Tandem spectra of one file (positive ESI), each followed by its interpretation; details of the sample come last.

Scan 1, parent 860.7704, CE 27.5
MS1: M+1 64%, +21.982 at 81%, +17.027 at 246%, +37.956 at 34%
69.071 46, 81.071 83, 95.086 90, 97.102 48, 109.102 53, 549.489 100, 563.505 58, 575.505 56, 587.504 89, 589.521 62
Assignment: Lipid: TG 51:3 (C54H98O6, [M+NH4]+). Sum composition; the individual chains are not resolved. Elutes at 20.1 min.
Peaks: 69.071 C5H9+; 81.071 C6H9+; 95.086 C7H11+; 97.102 C7H13+; 109.102 C8H13+; 549.489 C35H65O4+; 563.505 C36H67O4+; 575.505 C37H67O4+; 587.504 C38H67O4+; 589.521 C38H69O4+

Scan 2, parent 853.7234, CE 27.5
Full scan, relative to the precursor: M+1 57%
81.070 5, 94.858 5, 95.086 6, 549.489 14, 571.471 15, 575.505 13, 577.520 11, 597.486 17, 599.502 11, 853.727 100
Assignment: C53H98NaO6+; most likely C53H98O6 as [M+Na]+. No structure assigned. Class: Glycerolipids. Elutes at 20.3 min.
Peaks: 81.070 C6H9+; 95.086 C7H11+; 571.471 C35H64NaO4+; 597.486 C37H66NaO4+; 599.502 C37H68NaO4+; 853.727 precursor

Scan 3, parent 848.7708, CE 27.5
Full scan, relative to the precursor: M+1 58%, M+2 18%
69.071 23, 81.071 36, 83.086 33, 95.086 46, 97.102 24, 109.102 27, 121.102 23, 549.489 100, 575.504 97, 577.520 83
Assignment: Lipid: TG 50:2 (C53H98O6, [M+NH4]+). Elutes at 20.4 min.
Peaks: 69.071 C5H9+; 81.071 C6H9+; 83.086 C6H11+; 95.086 C7H11+; 97.102 C7H13+; 109.102 C8H13+; 121.102 C9H13+; 549.489 C35H65O4+; 575.504 C37H67O4+; 577.520 C37H69O4+

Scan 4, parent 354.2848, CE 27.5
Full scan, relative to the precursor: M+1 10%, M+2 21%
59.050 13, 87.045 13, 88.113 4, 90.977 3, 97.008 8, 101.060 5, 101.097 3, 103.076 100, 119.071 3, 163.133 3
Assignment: C17H40NO6+; most likely C17H36O6 as [M+NH4]+. No structure assigned. Elutes at 20.5 min.
Peaks: 59.050 C3H7O+; 87.045 C4H7O2+; 101.060 C5H9O2+; 103.076 C5H11O2+
Possible structures for C17H36O6 [M+NH4]+ (probability): CCCCOCCOCCOCOCCOCCOCCCC (0.24); none of these (0.76)

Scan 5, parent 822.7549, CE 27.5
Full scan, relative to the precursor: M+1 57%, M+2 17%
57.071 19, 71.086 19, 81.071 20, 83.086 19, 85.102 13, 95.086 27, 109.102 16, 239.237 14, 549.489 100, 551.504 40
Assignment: [M+NH4]+ of TG 48:1, C51H96O6 (rule-based lipid annotation). Elutes at 20.6 min.
Peaks: 57.071 C4H9+; 71.086 C5H11+; 81.071 C6H9+; 83.086 C6H11+; 85.102 C6H13+; 95.086 C7H11+; 109.102 C8H13+; 239.237 C16H31O+; 549.489 C35H65O4+; 551.504 C35H67O4+

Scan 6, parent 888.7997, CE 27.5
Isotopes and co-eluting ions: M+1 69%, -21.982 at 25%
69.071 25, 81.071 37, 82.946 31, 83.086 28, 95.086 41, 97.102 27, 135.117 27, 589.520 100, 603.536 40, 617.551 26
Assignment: Level 3: TG 53:3 | C56H102O6 | [M+NH4]+. Elutes at 20.6 min.
Peaks: 69.071 C5H9+; 81.071 C6H9+; 83.086 C6H11+; 95.086 C7H11+; 97.102 C7H13+; 135.117 C10H15+; 589.520 C38H69O4+; 603.536 C39H71O4+; 617.551 C40H73O4+

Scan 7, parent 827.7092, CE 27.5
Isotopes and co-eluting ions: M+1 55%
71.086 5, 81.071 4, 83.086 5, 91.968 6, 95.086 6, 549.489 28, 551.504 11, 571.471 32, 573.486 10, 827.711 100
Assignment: C51H96NaO6+; most likely C51H96O6 as [M+Na]+. No structure assigned. Elutes at 20.6 min.
Peaks: 71.086 C5H11+; 81.071 C6H9+; 83.086 C6H11+; 95.086 C7H11+; 571.471 C35H64NaO4+; 573.486 C35H66NaO4+; 827.711 precursor

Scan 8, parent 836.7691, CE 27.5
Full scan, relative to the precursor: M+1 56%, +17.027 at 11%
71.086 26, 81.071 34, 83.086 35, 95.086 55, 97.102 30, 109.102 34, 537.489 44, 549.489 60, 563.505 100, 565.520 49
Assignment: [M+NH4]+ of TG 49:1, C52H98O6 (rule-based lipid annotation). Elutes at 20.7 min.
Peaks: 71.086 C5H11+; 81.071 C6H9+; 83.086 C6H11+; 95.086 C7H11+; 97.102 C7H13+; 109.102 C8H13+; 537.489 C34H65O4+; 549.489 C35H65O4+; 563.505 C36H67O4+; 565.520 C36H69O4+

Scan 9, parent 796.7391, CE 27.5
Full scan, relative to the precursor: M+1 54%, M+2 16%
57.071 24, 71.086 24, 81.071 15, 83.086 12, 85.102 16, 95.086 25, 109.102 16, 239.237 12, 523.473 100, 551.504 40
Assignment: [M+NH4]+ of TG 46:0, C49H94O6 (rule-based lipid annotation). Elutes at 20.7 min.
Peaks: 57.071 C4H9+; 71.086 C5H11+; 81.071 C6H9+; 83.086 C6H11+; 85.102 C6H13+; 95.086 C7H11+; 109.102 C8H13+; 239.237 C16H31O+; 523.473 C33H63O4+; 551.504 C35H67O4+

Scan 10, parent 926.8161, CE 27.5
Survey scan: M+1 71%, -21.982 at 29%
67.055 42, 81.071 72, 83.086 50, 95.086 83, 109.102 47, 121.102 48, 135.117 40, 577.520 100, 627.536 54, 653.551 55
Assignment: Level 3: TG 56:5 | C59H104O6 | [M+NH4]+. Elutes at 20.8 min.
Peaks: 67.055 C5H7+; 81.071 C6H9+; 83.086 C6H11+; 95.086 C7H11+; 109.102 C8H13+; 121.102 C9H13+; 135.117 C10H15+; 577.520 C37H69O4+; 627.536 C41H71O4+; 653.551 C43H73O4+

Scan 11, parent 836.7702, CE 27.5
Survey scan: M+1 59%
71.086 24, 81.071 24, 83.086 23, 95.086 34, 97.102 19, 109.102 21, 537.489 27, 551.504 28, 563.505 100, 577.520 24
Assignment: Level 3: TG 49:1 | C52H98O6 | [M+NH4]+. Only the total of carbons and double bonds is known. Elutes at 21.0 min.
Peaks: 71.086 C5H11+; 81.071 C6H9+; 83.086 C6H11+; 95.086 C7H11+; 97.102 C7H13+; 109.102 C8H13+; 537.489 C34H65O4+; 551.504 C35H67O4+; 563.505 C36H67O4+; 577.520 C37H69O4+

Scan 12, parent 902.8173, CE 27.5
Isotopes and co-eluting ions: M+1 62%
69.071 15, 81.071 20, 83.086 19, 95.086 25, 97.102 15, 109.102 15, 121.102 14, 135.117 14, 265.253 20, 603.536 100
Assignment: Level 3: TG 54:3 | C57H104O6 | [M+NH4]+. Sum composition; the individual chains are not resolved. Elutes at 21.1 min.
Peaks: 69.071 C5H9+; 81.071 C6H9+; 83.086 C6H11+; 95.086 C7H11+; 97.102 C7H13+; 109.102 C8H13+; 121.102 C9H13+; 135.117 C10H15+; 265.253 C18H33O+; 603.536 C39H71O4+

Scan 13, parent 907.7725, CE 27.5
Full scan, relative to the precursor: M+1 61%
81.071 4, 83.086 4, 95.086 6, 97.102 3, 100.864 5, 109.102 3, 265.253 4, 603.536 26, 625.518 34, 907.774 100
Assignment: Level 3: C57H104O6 | [M+Na]+ | TG 54:3 or isomer. Elutes at 21.1 min.
Peaks: 81.071 C6H9+; 83.086 C6H11+; 95.086 C7H11+; 97.102 C7H13+; 109.102 C8H13+; 265.253 C18H33O+; 625.518 C39H70NaO4+; 907.774 precursor

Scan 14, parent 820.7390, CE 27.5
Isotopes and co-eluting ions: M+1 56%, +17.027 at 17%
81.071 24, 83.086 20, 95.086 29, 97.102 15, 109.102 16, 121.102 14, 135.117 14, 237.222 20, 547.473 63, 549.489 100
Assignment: Lipid: TG 48:2 (C51H94O6, [M+NH4]+). Sum composition; the individual chains are not resolved. Elutes at 21.3 min.
Peaks: 81.071 C6H9+; 83.086 C6H11+; 95.086 C7H11+; 97.102 C7H13+; 109.102 C8H13+; 121.102 C9H13+; 135.117 C10H15+; 237.222 C16H29O+; 547.473 C35H63O4+; 549.489 C35H65O4+

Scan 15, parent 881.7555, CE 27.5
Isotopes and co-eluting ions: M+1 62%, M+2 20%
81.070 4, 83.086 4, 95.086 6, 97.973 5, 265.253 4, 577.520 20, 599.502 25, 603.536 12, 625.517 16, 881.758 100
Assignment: C55H102NaO6+; most likely C55H102O6 as [M+Na]+. No structure assigned. Class: Glycerolipids. Elutes at 21.4 min.
Peaks: 81.070 C6H9+; 83.086 C6H11+; 95.086 C7H11+; 265.253 C18H33O+; 599.502 C37H68NaO4+; 625.517 C39H70NaO4+; 881.758 precursor

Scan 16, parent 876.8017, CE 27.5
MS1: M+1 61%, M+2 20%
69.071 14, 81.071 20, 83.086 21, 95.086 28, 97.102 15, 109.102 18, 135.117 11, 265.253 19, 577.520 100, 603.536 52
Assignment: Level 3: TG 52:2 | C55H102O6 | [M+NH4]+. Only the total of carbons and double bonds is known. Elutes at 21.4 min.
Peaks: 69.071 C5H9+; 81.071 C6H9+; 83.086 C6H11+; 95.086 C7H11+; 97.102 C7H13+; 109.102 C8H13+; 135.117 C10H15+; 265.253 C18H33O+; 577.520 C37H69O4+; 603.536 C39H71O4+

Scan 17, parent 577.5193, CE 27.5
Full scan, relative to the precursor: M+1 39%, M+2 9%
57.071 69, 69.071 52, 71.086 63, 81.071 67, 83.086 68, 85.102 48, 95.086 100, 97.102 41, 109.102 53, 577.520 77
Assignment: Ion formula C37H69O4+; adduct and structure open. Elutes at 21.5 min.
Peaks: 57.071 C4H9+; 69.071 C5H9+; 71.086 C5H11+; 81.071 C6H9+; 83.086 C6H11+; 85.102 C6H13+; 95.086 C7H11+; 97.102 C7H13+; 109.102 C8H13+; 577.520 precursor

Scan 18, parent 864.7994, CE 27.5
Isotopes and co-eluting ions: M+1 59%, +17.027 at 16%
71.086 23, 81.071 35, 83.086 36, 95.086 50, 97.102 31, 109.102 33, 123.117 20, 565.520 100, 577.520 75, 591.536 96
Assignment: Lipid: TG 51:1 (C54H102O6, [M+NH4]+). Sum composition; the individual chains are not resolved. Elutes at 21.7 min.
Peaks: 71.086 C5H11+; 81.071 C6H9+; 83.086 C6H11+; 95.086 C7H11+; 97.102 C7H13+; 109.102 C8H13+; 123.117 C9H15+; 565.520 C36H69O4+; 577.520 C37H69O4+; 591.536 C38H71O4+

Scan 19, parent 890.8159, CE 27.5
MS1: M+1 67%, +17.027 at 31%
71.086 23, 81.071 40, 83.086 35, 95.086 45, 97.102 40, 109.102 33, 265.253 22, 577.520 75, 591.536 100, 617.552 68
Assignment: [M+NH4]+ of TG 53:2, C56H104O6 (rule-based lipid annotation). Only the total of carbons and double bonds is known. Elutes at 21.8 min.
Peaks: 71.086 C5H11+; 81.071 C6H9+; 83.086 C6H11+; 95.086 C7H11+; 97.102 C7H13+; 109.102 C8H13+; 265.253 C18H33O+; 577.520 C37H69O4+; 591.536 C38H71O4+; 617.552 C40H73O4+

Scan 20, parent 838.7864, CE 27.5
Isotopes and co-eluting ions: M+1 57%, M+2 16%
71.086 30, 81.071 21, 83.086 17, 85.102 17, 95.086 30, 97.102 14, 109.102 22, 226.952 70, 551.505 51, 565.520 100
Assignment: Lipid: TG 49:0 (C52H100O6, [M+NH4]+). Elutes at 22.1 min.
Peaks: 71.086 C5H11+; 81.071 C6H9+; 83.086 C6H11+; 85.102 C6H13+; 95.086 C7H11+; 97.102 C7H13+; 109.102 C8H13+; 551.505 C35H67O4+; 565.520 C36H69O4+

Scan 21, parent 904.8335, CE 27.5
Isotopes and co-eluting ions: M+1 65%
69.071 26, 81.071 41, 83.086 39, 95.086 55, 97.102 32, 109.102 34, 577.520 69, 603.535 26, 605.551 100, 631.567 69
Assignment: Level 3: TG 54:2 | C57H106O6 | [M+NH4]+. Elutes at 22.3 min.
Peaks: 69.071 C5H9+; 81.071 C6H9+; 83.086 C6H11+; 95.086 C7H11+; 97.102 C7H13+; 109.102 C8H13+; 577.520 C37H69O4+; 603.535 C39H71O4+; 605.551 C39H73O4+; 631.567 C41H75O4+

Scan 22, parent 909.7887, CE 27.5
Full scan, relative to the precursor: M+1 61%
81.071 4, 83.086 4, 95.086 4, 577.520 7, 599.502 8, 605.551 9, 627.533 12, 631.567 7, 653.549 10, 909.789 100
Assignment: C57H106NaO6+; most likely C57H106O6 as [M+Na]+. No structure assigned. Elutes at 22.3 min.
Peaks: 81.071 C6H9+; 83.086 C6H11+; 95.086 C7H11+; 599.502 C37H68NaO4+; 627.533 C39H72NaO4+; 653.549 C41H74NaO4+; 909.789 precursor

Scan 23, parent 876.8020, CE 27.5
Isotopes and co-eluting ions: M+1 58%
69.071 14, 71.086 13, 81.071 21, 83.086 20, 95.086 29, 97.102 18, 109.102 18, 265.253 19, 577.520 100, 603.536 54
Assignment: Level 3: TG 52:2 | C55H102O6 | [M+NH4]+. Only the total of carbons and double bonds is known. Elutes at 22.3 min.
Peaks: 69.071 C5H9+; 71.086 C5H11+; 81.071 C6H9+; 83.086 C6H11+; 95.086 C7H11+; 97.102 C7H13+; 109.102 C8H13+; 265.253 C18H33O+; 577.520 C37H69O4+; 603.536 C39H71O4+

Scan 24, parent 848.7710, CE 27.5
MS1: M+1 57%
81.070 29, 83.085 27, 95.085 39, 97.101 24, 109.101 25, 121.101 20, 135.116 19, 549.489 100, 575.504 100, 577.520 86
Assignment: [M+NH4]+ of TG 50:2, C53H98O6 (rule-based lipid annotation). Elutes at 22.4 min.
Peaks: 81.070 C6H9+; 83.085 C6H11+; 95.085 C7H11+; 97.101 C7H13+; 109.101 C8H13+; 549.489 C35H65O4+; 575.504 C37H67O4+; 577.520 C37H69O4+

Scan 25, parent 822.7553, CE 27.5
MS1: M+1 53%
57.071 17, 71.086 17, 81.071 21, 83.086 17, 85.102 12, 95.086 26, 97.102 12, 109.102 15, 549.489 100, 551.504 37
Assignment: Lipid: TG 48:1 (C51H96O6, [M+NH4]+). Elutes at 22.4 min.
Peaks: 57.071 C4H9+; 71.086 C5H11+; 81.071 C6H9+; 83.086 C6H11+; 85.102 C6H13+; 95.086 C7H11+; 97.102 C7H13+; 109.102 C8H13+; 549.489 C35H65O4+; 551.504 C35H67O4+

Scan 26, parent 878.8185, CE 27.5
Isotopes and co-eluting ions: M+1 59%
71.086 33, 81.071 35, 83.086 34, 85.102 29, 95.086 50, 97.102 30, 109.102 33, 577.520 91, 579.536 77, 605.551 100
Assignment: Lipid: TG 52:1 (C55H104O6, [M+NH4]+). Elutes at 22.7 min.
Peaks: 71.086 C5H11+; 81.071 C6H9+; 83.086 C6H11+; 85.102 C6H13+; 95.086 C7H11+; 97.102 C7H13+; 109.102 C8H13+; 577.520 C37H69O4+; 579.536 C37H71O4+; 605.551 C39H73O4+

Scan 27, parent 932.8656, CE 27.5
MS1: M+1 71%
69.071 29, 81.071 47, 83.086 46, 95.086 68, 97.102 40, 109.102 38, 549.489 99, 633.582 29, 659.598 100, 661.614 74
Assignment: triacylglycerol; TG 56:2; C59H110O6; [M+NH4]+. Elutes at 23.1 min.
Peaks: 69.071 C5H9+; 81.071 C6H9+; 83.086 C6H11+; 95.086 C7H11+; 97.102 C7H13+; 109.102 C8H13+; 549.489 C35H65O4+; 633.582 C41H77O4+; 659.598 C43H79O4+; 661.614 C43H81O4+

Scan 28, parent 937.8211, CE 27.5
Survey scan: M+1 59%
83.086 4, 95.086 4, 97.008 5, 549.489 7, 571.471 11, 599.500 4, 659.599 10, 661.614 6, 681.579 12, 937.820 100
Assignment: C59H110NaO6+; most likely C59H110O6 as [M+Na]+. No structure assigned. Class: Glycerolipids. Elutes at 23.1 min.
Peaks: 83.086 C6H11+; 95.086 C7H11+; 571.471 C35H64NaO4+; 681.579 C43H78NaO4+; 937.820 precursor

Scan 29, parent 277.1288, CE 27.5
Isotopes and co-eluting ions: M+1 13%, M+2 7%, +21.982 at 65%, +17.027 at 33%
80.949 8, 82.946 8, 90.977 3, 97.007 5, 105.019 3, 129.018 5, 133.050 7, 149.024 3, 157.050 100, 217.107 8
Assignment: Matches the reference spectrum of Triethyl citrate. Formula C12H20O7, ion [M+H]+, structure CCOC(=O)CC(O)(CC(=O)OCC)C(=O)OCC. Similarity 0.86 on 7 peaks. Elutes at 23.4 min.
Peaks: 105.019 C3H5O4+ (loss of C9H16O3); 129.018 C5H5O4+ (loss of C7H16O3); 133.050 C5H9O4+ (loss of C7H12O3); 157.050 C7H9O4+ (loss of C5H12O3)

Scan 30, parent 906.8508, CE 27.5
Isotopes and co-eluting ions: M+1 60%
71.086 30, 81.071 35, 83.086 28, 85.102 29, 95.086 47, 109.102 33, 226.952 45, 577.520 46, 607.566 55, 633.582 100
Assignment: [M+NH4]+ of TG 54:1, C57H108O6 (rule-based lipid annotation). Elutes at 23.5 min.
Peaks: 71.086 C5H11+; 81.071 C6H9+; 83.086 C6H11+; 85.102 C6H13+; 95.086 C7H11+; 109.102 C8H13+; 577.520 C37H69O4+; 607.566 C39H75O4+; 633.582 C41H77O4+

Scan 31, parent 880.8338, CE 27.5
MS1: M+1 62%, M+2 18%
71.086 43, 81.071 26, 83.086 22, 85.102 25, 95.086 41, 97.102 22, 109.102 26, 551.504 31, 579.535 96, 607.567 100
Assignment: Level 3: TG 52:0 | C55H106O6 | [M+NH4]+. Only the total of carbons and double bonds is known. Elutes at 23.8 min.
Peaks: 71.086 C5H11+; 81.071 C6H9+; 83.086 C6H11+; 85.102 C6H13+; 95.086 C7H11+; 97.102 C7H13+; 109.102 C8H13+; 551.504 C35H67O4+; 579.535 C37H71O4+; 607.567 C39H75O4+

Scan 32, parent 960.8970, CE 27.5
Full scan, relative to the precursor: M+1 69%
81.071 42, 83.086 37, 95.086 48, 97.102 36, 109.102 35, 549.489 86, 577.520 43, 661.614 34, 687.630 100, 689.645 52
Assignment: Level 3: TG 58:2 | C61H114O6 | [M+NH4]+. Sum composition; the individual chains are not resolved. Elutes at 24.0 min.
Peaks: 81.071 C6H9+; 83.086 C6H11+; 95.086 C7H11+; 97.102 C7H13+; 109.102 C8H13+; 549.489 C35H65O4+; 577.520 C37H69O4+; 661.614 C43H81O4+; 687.630 C45H83O4+; 689.645 C45H85O4+

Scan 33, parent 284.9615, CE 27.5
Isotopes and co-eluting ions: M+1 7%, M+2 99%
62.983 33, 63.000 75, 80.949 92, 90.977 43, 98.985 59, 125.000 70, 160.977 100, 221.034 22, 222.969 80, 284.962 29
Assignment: C6H12Cl3O4P, seen as [M+H]+; assigned to Tris(2-chloroethyl) phosphate, O=P(OCCCl)(OCCCl)OCCCl. Elutes at 25.9 min.
Possible structures for C6H12Cl3O4P [M+H]+ (probability): Tris(2-chloroethyl) phosphate, O=P(OCCCl)(OCCCl)OCCCl (0.99); none of these (0.01)

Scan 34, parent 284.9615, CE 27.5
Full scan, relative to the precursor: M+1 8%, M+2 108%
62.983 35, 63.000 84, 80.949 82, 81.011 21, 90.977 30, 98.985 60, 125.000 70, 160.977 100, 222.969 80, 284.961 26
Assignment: C6H12Cl3O4P, seen as [M+H]+; assigned to Tris(2-chloroethyl) phosphate, O=P(OCCCl)(OCCCl)OCCCl. Elutes at 26.7 min.
Possible structures for C6H12Cl3O4P [M+H]+ (probability): Tris(2-chloroethyl) phosphate, O=P(OCCCl)(OCCCl)OCCCl (0.99); none of these (0.01)

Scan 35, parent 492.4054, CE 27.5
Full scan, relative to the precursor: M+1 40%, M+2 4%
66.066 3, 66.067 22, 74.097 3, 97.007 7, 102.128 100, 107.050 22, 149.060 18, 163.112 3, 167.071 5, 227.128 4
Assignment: Tentative composition C30H54NO4+. Elutes at 27.0 min.
Peaks: 107.050 C7H7O+; 149.060 C9H9O2+; 167.071 C9H11O3+

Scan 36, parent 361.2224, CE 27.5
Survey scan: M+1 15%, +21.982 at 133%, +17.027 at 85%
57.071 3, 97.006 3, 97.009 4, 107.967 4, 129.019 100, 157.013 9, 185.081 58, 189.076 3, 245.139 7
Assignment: [M+H]+, C18H32O7, CCCCOC(=O)CC(O)(CC(=O)OCCCC)C(=O)OCCCC, Tributyl citrate [level 2]. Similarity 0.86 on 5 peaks. Elutes at 27.9 min.
Peaks: 57.071 C4H9+; 129.019 C5H5O4+; 157.013 C6H5O5+; 185.081 C9H13O4+ (loss of C9H20O3)

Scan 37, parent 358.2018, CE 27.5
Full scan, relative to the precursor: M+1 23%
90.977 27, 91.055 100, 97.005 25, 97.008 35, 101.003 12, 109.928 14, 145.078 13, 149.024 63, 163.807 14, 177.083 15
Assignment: Ion formula C21H28NO4+; adduct and structure open. Elutes at 34.0 min.
Peaks: 91.055 C7H7+; 149.024 C8H5O3+

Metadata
Organism: Homo sapiens
Mass spectrometer: Thermo Q Exactive Orbitrap
Material: Adipocyte spheroids
Time: day 19
Treatment: adipogenic differentiation cocktail
Extract: hexane phase
Method: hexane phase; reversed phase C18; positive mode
Strain: TERT-hWA
Project: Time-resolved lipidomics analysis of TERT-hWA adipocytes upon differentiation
